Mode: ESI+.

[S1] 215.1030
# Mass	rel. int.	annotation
58.0657	100	C3H8N+ loss of C6H7NO4
84.0446	8	C4H6NO+ loss of C5H9NO3
123.0918	5	C7H11N2+ loss of C2H4O4
130.0500	6	C5H8NO3+ loss of C4H7NO
169.0974	13	C8H13N2O2+ loss of CH2O2
215.1030	11	C9H15N2O4+ precursor
Result: Likely formula C9H14N2O4 ([M+H]+, ion C9H15N2O4+). Likely class: Carboxylic acids and derivatives. tR 19 s.

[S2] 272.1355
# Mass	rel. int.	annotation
123.0666	100	C5H7N4+ loss of C5H11NO4
140.0932	27	C5H10N5+ loss of C5H8O4
169.0975	4	C8H13N2O2+ loss of C2H5N3O2
170.0813	7	C8H12NO3+ loss of C2H6N4O
197.0922	5	C9H13N2O3+ loss of CH5N3O
255.1089	65	C10H15N4O4+ loss of NH3
272.1355	29	C10H18N5O4+ precursor
Result: Likely formula C10H17N5O4 ([M+H]+, ion C10H18N5O4+). Likely class: Purine nucleosides. tR 20 s.

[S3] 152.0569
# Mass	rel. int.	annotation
109.0510	1	C4H5N4+ loss of HNCO
110.0350	5	C4H4N3O+ loss of CH2N2
128.0455	2
135.0302	11	C5H3N4O+ loss of NH3
152.0568	100	C5H6N5O+ precursor
Result: The ion is C5H6N5O+. Likely class: Imidazopyrimidines. tR 21 s.

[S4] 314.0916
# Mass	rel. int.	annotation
97.0285	65	C5H5O2+
136.0620	100	C5H6N5+ protonated adenine
143.0162	5	C6H7O2S+ loss of C5H9N5O2
164.0569	7	C6H6N5O+ loss of C5H10O3S
296.0813	5
314.0914	12	C11H16N5O4S+ precursor
Result: 5'-Deoxy-5'-(methylsulfinyl)adenosine, C11H15N5O4S, [M+H]+, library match (level 2). SMILES CS(=O)CC1OC(n2cnc3c(N)ncnc32)C(O)C1O. Compound class: Nucleosides, nucleotides, and analogues > 5'-deoxyribonucleosides. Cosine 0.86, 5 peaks. tR 21 s.

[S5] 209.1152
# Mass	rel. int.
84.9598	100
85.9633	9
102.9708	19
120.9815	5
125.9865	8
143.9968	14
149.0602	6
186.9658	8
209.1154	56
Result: No annotation. tR 172 s.

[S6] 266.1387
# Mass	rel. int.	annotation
164.0707	100	C9H10NO2+ loss of C5H10O2
210.0766	29	C10H12NO4+ loss of C4H8
220.1338	11	C13H18NO2+ loss of CH2O2
225.0431	6
Result: The ion is C14H20NO4+. Likely class: Carboxylic acids and derivatives. tR 197 s.

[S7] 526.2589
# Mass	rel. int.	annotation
76.0217	12	C2H6NS+
162.0222	17	C5H8NO3S+
179.0486	32
219.1747	100	C15H23O+
220.1779	10
233.0600	6
308.0912	27	C10H18N3O6S+
Result: Likely formula C25H39N3O7S ([M+H]+, ion C25H40N3O7S+). Likely class: Carboxylic acids and derivatives. tR 263 s.
Candidates for C25H39N3O7S [M+H]+, with the chance of each: CC(C)(C)c1cc(CSCC(NC(=O)CCC(N)C(=O)O)C(=O)NCC(=O)O)cc(C(C)(C)C)c1O: 30% | something else: 70%

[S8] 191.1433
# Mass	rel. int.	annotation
57.0703	35	C4H9+ loss of C9H10O
57.0793	5
118.0352	6
121.1015	11	C9H13+ loss of C4H6O
128.0195	9
135.0805	23	C9H11O+ loss of C4H8
139.9822	7
145.1017	7	C11H13+ loss of C2H6O
151.9398	7
167.9773	11
171.2002	6
173.1330	28	C13H17+ loss of H2O
181.9041	5
191.1436	100	C13H19O+ precursor
Result: The ion is C13H19O+. tR 291 s.

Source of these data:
Acquired on: Q Exactive
Run type: standard
Method: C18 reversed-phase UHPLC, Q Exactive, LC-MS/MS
Material: Sigma chemical standard mixture
Title: ONR - Primary - Standards
Keywords: metabolomics, ONR, SEED, Standards
Repository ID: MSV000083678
